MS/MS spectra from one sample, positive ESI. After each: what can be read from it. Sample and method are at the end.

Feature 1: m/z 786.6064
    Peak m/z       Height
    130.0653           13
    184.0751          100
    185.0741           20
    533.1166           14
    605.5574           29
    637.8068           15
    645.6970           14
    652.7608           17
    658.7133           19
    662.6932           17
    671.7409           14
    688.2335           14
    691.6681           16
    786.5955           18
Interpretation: [M+H]+ of PC 36:2, C44H84NO8P (rule-based lipid annotation). tR 7.0 min.

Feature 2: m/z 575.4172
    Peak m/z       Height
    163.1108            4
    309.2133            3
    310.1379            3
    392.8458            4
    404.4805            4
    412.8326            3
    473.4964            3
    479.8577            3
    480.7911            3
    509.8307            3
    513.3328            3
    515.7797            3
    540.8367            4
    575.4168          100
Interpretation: Not annotated. tR 7.1 min.

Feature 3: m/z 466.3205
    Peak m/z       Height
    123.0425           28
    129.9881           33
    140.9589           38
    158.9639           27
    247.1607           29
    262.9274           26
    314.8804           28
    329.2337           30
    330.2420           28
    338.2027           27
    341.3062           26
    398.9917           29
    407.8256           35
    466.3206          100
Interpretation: No confident match or formula. tR 9.0 min.

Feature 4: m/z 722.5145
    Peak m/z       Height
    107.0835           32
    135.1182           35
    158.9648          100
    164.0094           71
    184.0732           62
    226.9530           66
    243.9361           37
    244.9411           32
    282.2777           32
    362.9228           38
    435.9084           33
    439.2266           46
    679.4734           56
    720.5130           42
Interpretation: Level 4: C41H73NO7P+. tR 10.0 min.

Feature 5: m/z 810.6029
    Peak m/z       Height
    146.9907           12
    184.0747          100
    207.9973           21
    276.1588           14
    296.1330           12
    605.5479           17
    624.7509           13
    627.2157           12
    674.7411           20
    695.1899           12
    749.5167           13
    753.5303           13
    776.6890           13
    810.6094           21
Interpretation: Ion formula C44H86NNaO8P+; adduct and structure open. Likely class: Glycerophospholipids. This ion alone may not settle the call. (p = 0.93). tR 7.3 min.

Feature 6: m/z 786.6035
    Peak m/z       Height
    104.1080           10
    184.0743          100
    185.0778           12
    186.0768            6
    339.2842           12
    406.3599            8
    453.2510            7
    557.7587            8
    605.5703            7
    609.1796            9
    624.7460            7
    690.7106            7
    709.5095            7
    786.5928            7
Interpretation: Fragments are those of a phosphatidylcholine. Mass fits PC 36:2, C44H84NO8P, as [M+H]+. tR 7.1 min.

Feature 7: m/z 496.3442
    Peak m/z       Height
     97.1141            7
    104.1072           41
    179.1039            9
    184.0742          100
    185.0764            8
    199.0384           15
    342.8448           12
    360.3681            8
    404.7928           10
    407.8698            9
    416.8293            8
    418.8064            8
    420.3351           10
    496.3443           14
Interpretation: Level 3: LPC 16:0 | C24H50NO7P | [M+H]+. tR 6.3 min.

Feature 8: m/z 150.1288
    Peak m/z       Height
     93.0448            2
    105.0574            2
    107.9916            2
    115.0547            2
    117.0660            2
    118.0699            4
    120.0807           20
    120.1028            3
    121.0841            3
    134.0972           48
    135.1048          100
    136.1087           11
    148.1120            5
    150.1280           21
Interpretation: Ion formula C10H16N+; adduct and structure open. Likely class: Pyridines and derivatives. (p = 1.00). tR 13.8 min.

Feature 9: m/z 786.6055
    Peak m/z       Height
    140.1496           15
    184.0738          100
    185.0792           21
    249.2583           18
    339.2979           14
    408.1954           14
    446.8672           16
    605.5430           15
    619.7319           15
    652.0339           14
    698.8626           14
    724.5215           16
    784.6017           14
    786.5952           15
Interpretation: [M+H]+ of PC 36:2, C44H84NO8P (rule-based lipid annotation). tR 7.0 min.

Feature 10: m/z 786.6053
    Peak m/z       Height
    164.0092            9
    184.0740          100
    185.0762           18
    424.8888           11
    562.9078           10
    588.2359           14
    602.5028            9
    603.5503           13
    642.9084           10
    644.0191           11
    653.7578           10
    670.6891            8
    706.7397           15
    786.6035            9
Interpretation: [M+H]+ of PC 36:2, C44H84NO8P (rule-based lipid annotation). tR 7.1 min.

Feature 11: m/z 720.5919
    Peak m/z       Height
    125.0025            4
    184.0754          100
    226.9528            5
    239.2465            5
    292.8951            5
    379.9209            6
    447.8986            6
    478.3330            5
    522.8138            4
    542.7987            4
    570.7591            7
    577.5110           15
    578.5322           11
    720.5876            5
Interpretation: Level 3: PC O-32:0 | C40H82NO7P | [M+H]+. tR 8.6 min.

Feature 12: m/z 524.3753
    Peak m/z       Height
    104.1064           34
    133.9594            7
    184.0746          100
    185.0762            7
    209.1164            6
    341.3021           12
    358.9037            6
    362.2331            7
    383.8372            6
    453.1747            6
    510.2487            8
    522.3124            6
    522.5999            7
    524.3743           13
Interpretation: LPC 18:0, C26H54NO7P, [M+H]+; lysophosphatidylcholine by its class-specific fragments. tR 6.9 min.

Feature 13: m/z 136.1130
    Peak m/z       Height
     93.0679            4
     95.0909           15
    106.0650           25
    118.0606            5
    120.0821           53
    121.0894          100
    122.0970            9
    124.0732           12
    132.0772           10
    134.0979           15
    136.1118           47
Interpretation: Ion formula C9H14N+; adduct and structure open. Likely class: Pyridines and derivatives. (p = 1.00). tR 9.0 min.

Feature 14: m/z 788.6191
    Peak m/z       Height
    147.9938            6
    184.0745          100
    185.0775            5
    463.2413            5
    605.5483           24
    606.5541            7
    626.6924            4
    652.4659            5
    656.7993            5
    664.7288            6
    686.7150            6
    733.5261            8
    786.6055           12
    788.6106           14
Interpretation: Fragments are those of a phosphatidylcholine. Mass fits PC 36:1, C44H86NO8P, as [M+H]+. tR 7.6 min.

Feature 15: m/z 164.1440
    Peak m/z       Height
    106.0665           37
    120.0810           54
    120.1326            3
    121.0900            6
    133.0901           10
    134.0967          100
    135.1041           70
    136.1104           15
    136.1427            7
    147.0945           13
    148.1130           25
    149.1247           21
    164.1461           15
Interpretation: C11H18N+; most likely C11H17N as [M+H]+. No structure assigned. Likely class: Pyridines and derivatives. (p = 0.97). tR 9.2 min.

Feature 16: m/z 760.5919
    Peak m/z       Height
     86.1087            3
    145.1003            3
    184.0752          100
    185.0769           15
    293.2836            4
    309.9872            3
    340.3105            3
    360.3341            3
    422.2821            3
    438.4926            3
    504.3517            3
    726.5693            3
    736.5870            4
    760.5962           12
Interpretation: [M+H]+ of PC 34:1, C42H82NO8P (rule-based lipid annotation). tR 9.1 min.

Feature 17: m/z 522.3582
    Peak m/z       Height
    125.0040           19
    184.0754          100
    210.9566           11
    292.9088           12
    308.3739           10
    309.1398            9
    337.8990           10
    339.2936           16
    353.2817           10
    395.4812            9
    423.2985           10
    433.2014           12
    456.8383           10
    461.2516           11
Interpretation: lysophosphatidylcholine; LPC 18:1; C26H52NO7P; [M+H]+. tR 6.4 min.

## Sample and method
Sample origin: Homo sapiens
Instrument: maXis
Preparation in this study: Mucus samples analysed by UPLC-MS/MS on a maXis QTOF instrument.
This injection: material: lung mucus (sputum)
Data set: CF sinusitis samples
Keywords: cystic fibrosis, sinusitis, sputum
